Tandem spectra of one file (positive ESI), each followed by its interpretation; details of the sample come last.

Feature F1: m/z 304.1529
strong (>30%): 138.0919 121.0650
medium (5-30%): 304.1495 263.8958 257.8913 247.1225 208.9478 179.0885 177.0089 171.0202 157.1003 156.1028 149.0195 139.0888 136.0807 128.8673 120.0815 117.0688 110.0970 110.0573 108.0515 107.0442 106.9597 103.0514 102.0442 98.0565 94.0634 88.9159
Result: Ion C17H22NO4+, likely [M+H]+ of C17H21NO4; structure open. Estimated probability 0.91. It comes off at 2.8 min.
Peaks: 94.0634 = C6H8N+; 110.0970 = C7H12N+ (loss of C10H10O4); 117.0688 = C9H9+ (loss of C8H13NO4); 120.0815 = C8H10N+ (loss of C9H12O4); 121.0650 = C8H9O+ (loss of C9H13NO3); 138.0919 = C8H12NO+ (loss of C9H10O3); 156.1028 = C8H14NO2+ (loss of C9H8O2); 157.1003 = C12H13+ (loss of C5H9NO4)
Chance of each structure for C17H21NO4 [M+H]+: CN1C2CC(OC(=O)C(O)Cc3ccccc3)CC1C1OC12, p=0.16; CN1C2CC3OC3C1CC2OC(=O)C(CO)c1ccccc1, p=0.07; other, p=0.77

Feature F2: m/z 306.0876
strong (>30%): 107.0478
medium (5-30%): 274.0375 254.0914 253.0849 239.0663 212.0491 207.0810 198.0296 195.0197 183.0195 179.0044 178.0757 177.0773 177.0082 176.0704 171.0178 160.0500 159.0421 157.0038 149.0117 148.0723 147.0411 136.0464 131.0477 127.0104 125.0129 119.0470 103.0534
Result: [M+H]+ of C16H16ClNO3: Fenoldopam, Oc1ccc(C2CNCCc3c2cc(O)c(O)c3Cl)cc1, or an isomer much like it. Estimated probability 1.00. It comes off at 3.0 min.
Peaks: 103.0534 = C8H7+; 107.0478 = C7H7O+ (loss of C9H10ClNO2); 119.0470 = C8H7O+ (loss of C8H10ClNO2); 131.0477 = C9H7O+ (loss of C7H10ClNO2); 157.0038 = C7H6ClO2+ (loss of C9H11NO); 159.0421 = C10H7O2+ (loss of C6H10ClNO); 176.0704 = C10H10NO2+ (loss of C6H7ClO); 177.0082 = C10H6ClO+ (loss of C6H11NO2); 183.0195 = C9H8ClO2+ (loss of C7H9NO); 195.0197 = C10H8ClO2+ (loss of C6H9NO); 198.0296 = C9H9ClNO2+ (loss of C7H8O); 207.0810 = C15H11O+ (loss of CH6ClNO2); 212.0491 = C10H11ClNO2+ (loss of C6H6O)
Chance of each structure for C16H16ClNO3 [M+H]+: Fenoldopam, Oc1ccc(C2CNCCc3c2cc(O)c(O)c3Cl)cc1, p=0.32; Oc1ccc(C2CNCCc3cc(O)c(O)c(Cl)c32)cc1, p=0.14; other, p=0.54

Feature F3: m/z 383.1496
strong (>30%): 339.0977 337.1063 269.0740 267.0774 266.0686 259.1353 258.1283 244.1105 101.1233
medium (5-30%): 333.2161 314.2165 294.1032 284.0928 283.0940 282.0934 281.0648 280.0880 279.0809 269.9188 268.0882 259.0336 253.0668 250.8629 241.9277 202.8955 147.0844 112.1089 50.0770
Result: Ion C22H24ClN2O2+, likely [M+H]+ of C22H23ClN2O2; structure open. Estimated probability 1.00. It comes off at 4.4 min.
Peaks: 258.1283 = C19H16N+ (loss of C3H8ClNO2); 268.0882 = C17H15ClN+ (loss of C5H9NO2); 269.0740 = C17H14ClO+ (loss of C5H10N2O); 280.0880 = C18H15ClN+ (loss of C4H9NO2); 294.1032 = C19H17ClN+ (loss of C3H7NO2); 337.1063 = C20H18ClN2O+ (loss of C2H6O)
Chance of each structure for C22H23ClN2O2 [M+H]+: CCOC(=O)N1CC=C(C2c3ccc(Cl)cc3CCc3cccnc32)CC1, p=0.16; CCOC(=O)N1CCC(=C2c3cc(Cl)ccc3CCc3cccnc32)CC1, p=0.03; other, p=0.81

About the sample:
Acquired on: maXis
Run type: standard
Dose: 10 µM
Extract: methanol
Data set: NIH Pharmacologically Active Library
